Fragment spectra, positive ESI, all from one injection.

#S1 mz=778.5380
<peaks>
- 184.0726 (100) "C5H15NO4P+",
- 697.2867 (10),
- 643.9210 (9),
- 472.0624 (8),
- 583.7017 (8),
- 172.8244 (7),
- 56.0617 (7),
- 116.9716 (6)
</peaks>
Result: Fragments are those of a phosphatidylcholine. Mass fits PC 36:6, C44H76NO8P, as [M+H]+.

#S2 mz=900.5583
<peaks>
- 623.5020 (100) "C41H67O4+",
- 883.3921 (16),
- 612.6737 (15),
- 95.0356 (12) "C5H5NO+•",
- 71.9846 (12),
- 101.1270 (11)
</peaks>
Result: Lipid: PI 38:6 (C47H79O13P, [M+NH4]+).

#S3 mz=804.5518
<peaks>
- 184.0725 (100) "C5H15NO4P+",
- 502.3820 (11),
- 747.9086 (10),
- 746.4625 (10),
- 228.7712 (9),
- 303.2495 (9),
- 141.0649 (9),
- 271.1420 (8),
- 103.0479 (8)
</peaks>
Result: Level 3: PC 38:7 | C46H78NO8P | [M+H]+.

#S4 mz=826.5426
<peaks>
- 549.4860 (100) "C35H65O4+",
- 575.6626 (6),
- 612.5752 (5),
- 61.0541 (4),
- 114.9129 (4)
</peaks>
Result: Fragments are those of a phosphatidylinositol. Mass fits PI 32:1, C41H77O13P, as [M+NH4]+.

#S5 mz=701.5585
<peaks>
- 184.0727 (100) "C5H15NO4P+",
- 440.4540 (2),
- 604.3329 (2),
- 339.1274 (2),
- 582.0568 (2),
- 259.7871 (2)
</peaks>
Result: Lipid: SM 34:2;O2 (C39H77N2O6P, [M+H]+).

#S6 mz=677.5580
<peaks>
- 184.0726 (100) "C5H15NO4P+",
- 484.9305 (6),
- 500.0375 (6),
- 269.9944 (6),
- 165.0773 (6),
- 166.7918 (5),
- 168.8562 (5)
</peaks>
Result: [M+H]+ of SM 32:0;O2, C37H77N2O6P (rule-based lipid annotation).

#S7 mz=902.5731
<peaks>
- 625.5151 (100),
- 307.2215 (16),
- 517.9285 (16),
- 78.0128 (15),
- 531.5560 (15),
- 238.1546 (13) "C14H22O3+•",
- 173.9446 (13),
- 277.1562 (13) "C13H26O4P+",
- 143.1018 (12),
- 83.0858 (12) "C6H11+",
- 223.8575 (12)
</peaks>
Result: [M+NH4]+ of PI 38:5, C47H81O13P (rule-based lipid annotation).

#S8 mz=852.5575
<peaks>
- 575.5016 (100) "C37H67O4+",
- 437.4427 (4),
- 185.1195 (4),
- 392.7365 (4),
- 102.9705 (4),
- 186.1336 (4),
- 252.1792 (4),
- 63.9447 (3)
</peaks>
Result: Lipid: PI 34:2 (C43H79O13P, [M+NH4]+).

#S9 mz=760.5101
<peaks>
- 575.5010 (100) "C37H67O4+ loss of C3H8NO6P",
- 184.0742 (41),
- 176.8717 (18),
- 120.0162 (17),
- 245.9535 (16),
- 336.2928 (16),
- 110.9934 (14),
- 55.0379 (11)
</peaks>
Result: Level 3: PS 34:2 | C40H74NO10P | [M+H]+.

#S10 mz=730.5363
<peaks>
- 184.0727 (100) "C5H15NO4P+",
- 730.5358 (5) "C40H77NO8P+ precursor",
- 240.9236 (4)
</peaks>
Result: Lipid: PC 32:2 (C40H76NO8P, [M+H]+).

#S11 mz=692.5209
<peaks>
- 184.0727 (100) "C5H15NO4P+",
- 692.5118 (5) "C37H75NO8P+ precursor",
- 544.7493 (4),
- 225.0483 (3),
- 190.0322 (3),
- 338.0014 (3),
- 149.9516 (3)
</peaks>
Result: Level 3: PC 29:0 | C37H74NO8P | [M+H]+.

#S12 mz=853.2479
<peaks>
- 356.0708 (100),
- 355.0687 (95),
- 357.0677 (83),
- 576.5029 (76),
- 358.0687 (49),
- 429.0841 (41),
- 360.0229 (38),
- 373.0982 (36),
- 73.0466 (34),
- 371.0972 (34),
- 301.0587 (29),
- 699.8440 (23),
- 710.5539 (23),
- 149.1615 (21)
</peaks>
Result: Unassigned.

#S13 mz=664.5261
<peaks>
- 184.0725 (100) "C5H15NO4P+",
- 664.5219 (5) "C36H75NO7P+ precursor",
- 449.5314 (4),
- 358.1407 (4),
- 450.1873 (4),
- 174.8360 (3),
- 231.8844 (3)
</peaks>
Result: Level 3: PC O-28:0 | C36H74NO7P | [M+H]+.

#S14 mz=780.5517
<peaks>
- 184.0727 (100) "C5H15NO4P+",
- 780.5408 (5)
</peaks>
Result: PC 36:5, C44H78NO8P, [M+H]+; phosphatidylcholine by its class-specific fragments.

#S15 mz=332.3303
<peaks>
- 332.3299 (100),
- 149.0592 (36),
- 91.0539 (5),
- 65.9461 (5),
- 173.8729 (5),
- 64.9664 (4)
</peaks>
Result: Not annotated.

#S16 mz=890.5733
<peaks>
- 613.5143 (100) "C40H69O4+",
- 738.3078 (24),
- 537.0405 (22),
- 531.9193 (21),
- 218.0085 (20),
- 193.1952 (19) "C14H25+",
- 71.0828 (16),
- 67.8802 (16)
</peaks>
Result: [M+NH4]+ of PI 37:4, C46H81O13P (rule-based lipid annotation).

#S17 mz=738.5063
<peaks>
- 597.4853 (100) "C39H65O4+ loss of C2H8NO4P",
- 313.2722 (53) "C19H37O3+",
- 56.0622 (29),
- 426.3041 (28),
- 433.3792 (27) "C25H54O3P+",
- 52.0664 (22),
- 51.9336 (20)
</peaks>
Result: [M+H]+ of PE 36:5, C41H72NO8P (rule-based lipid annotation).

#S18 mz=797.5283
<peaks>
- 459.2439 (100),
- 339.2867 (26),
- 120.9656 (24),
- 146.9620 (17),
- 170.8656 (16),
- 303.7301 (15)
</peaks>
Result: Not annotated.

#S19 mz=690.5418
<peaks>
- 184.0726 (100) "C5H15NO4P+",
- 625.9553 (8),
- 473.1248 (7),
- 194.1491 (7),
- 195.8004 (6),
- 160.1073 (6)
</peaks>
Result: ether phosphatidylcholine; PC O-30:1; C38H76NO7P; [M+H]+.

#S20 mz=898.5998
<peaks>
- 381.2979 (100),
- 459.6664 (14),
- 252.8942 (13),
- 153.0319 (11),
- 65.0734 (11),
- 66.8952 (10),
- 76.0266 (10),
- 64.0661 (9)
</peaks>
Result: No annotation.

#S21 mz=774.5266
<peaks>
- 184.0726 (100),
- 589.5168 (75) "C38H69O4+ loss of C3H8NO6P",
- 496.3366 (15) "C24H51NO7P+",
- 104.1066 (12),
- 382.8636 (9),
- 522.3489 (8),
- 233.8963 (6),
- 346.2627 (5),
- 86.0971 (5),
- 303.1934 (4) "C19H27O3+",
- 156.9474 (4),
- 69.0372 (4),
- 135.1572 (4)
</peaks>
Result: phosphatidylserine; PS 35:2; C41H76NO10P; [M+H]+.

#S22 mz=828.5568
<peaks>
- 551.5028 (100) "C35H67O4+",
- 338.9007 (11),
- 240.9245 (8),
- 239.2343 (7),
- 161.0100 (6),
- 412.7425 (5),
- 237.8998 (5),
- 119.0952 (5)
</peaks>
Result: [M+NH4]+ of PI 32:0, C41H79O13P (rule-based lipid annotation).

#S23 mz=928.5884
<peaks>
- 651.5333 (100) "C43H71O4+",
- 411.9046 (8),
- 233.9584 (8),
- 442.8911 (8),
- 896.4891 (7),
- 118.9027 (7),
- 104.1372 (7),
- 82.9343 (6),
- 101.0078 (6)
</peaks>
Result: Lipid: PI 40:6 (C49H83O13P, [M+NH4]+).

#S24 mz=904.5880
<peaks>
- 627.5320 (100) "C41H71O4+",
- 184.0727 (4),
- 848.3613 (3),
- 568.4537 (3),
- 155.9008 (3),
- 348.4207 (3),
- 130.9285 (3),
- 92.9851 (3)
</peaks>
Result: phosphatidylinositol; PI 38:4; C47H83O13P; [M+NH4]+.

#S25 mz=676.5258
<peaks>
- 184.0727 (100) "C5H15NO4P+",
- 593.9584 (11),
- 218.7531 (10),
- 196.9161 (9),
- 331.0223 (9),
- 165.8599 (9),
- 266.9403 (8),
- 54.0818 (7),
- 66.0770 (6)
</peaks>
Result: Lipid: PC O-29:1 (C37H74NO7P, [M+H]+).

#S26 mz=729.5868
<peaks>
- 184.0727 (100) "C5H15NO4P+",
- 146.9817 (4),
- 670.4446 (3),
- 546.4544 (3)
</peaks>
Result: [M+H]+ of SM 36:2;O2, C41H81N2O6P. (p = 0.97).

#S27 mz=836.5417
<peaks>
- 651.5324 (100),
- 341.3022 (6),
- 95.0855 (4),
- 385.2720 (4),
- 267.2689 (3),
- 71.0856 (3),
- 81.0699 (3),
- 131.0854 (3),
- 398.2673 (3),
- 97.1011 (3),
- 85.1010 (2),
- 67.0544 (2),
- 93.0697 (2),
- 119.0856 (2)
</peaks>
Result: phosphatidylserine; PS 40:6; C46H78NO10P; [M+H]+.

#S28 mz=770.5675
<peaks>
- 184.0727 (100) "C5H15NO4P+",
- 770.5613 (9) "C43H81NO8P+ precursor",
- 472.4211 (3),
- 390.4615 (3),
- 118.1000 (3),
- 519.0651 (3),
- 89.0447 (2)
</peaks>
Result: Ion formula C43H81NO8P+; adduct and structure open. Class: Glycerophospholipids. (p = 0.92).

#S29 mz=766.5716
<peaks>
- 184.0728 (100) "C5H15NO4P+",
- 766.5732 (6) "C44H81NO7P+ precursor",
- 344.8163 (3),
- 185.0786 (3),
- 88.0585 (2),
- 160.8294 (2),
- 110.9413 (2)
</peaks>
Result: Lipid: PC O-36:5 (C44H80NO7P, [M+H]+).

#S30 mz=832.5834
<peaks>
- 184.0727 (100) "C5H15NO4P+",
- 832.5832 (6) "C48H83NO8P+ precursor"
</peaks>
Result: C48H83NO8P+; most likely C48H82NO8P as [M+H]+. No structure assigned. (p = 1.00).

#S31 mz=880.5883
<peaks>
- 603.5323 (100) "C39H71O4+",
- 265.2510 (4),
- 67.0598 (4)
</peaks>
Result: [M+NH4]+ of PI 36:2, C45H83O13P (rule-based lipid annotation).

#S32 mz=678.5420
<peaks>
- 184.0728 (100) "C5H15NO4P+",
- 678.5345 (6) "C37H77NO7P+ precursor",
- 114.9833 (3),
- 253.1771 (3),
- 390.0922 (3),
- 93.9381 (3),
- 82.0477 (3),
- 56.0642 (3),
- 82.8677 (3),
- 81.1023 (2),
- 52.9070 (2)
</peaks>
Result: Level 3: PC O-29:0 | C37H76NO7P | [M+H]+.

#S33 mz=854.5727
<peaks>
- 577.5169 (100) "C37H69O4+"
</peaks>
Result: phosphatidylinositol; PI 34:1; C43H81O13P; [M+NH4]+.

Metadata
Organism: Homo sapiens
Mass spectrometer: Thermo Q Exactive Orbitrap
Strain: CWR22res
Material: prostate cancer cells
Extract: butanol-methanol 1:1
Genotype: empty vector control
Sample metadata: chromatography: Reversed phase; Acquity CSH C18 (100 x 2.1mm, 1.7um); condition: CWR22res_EV
Data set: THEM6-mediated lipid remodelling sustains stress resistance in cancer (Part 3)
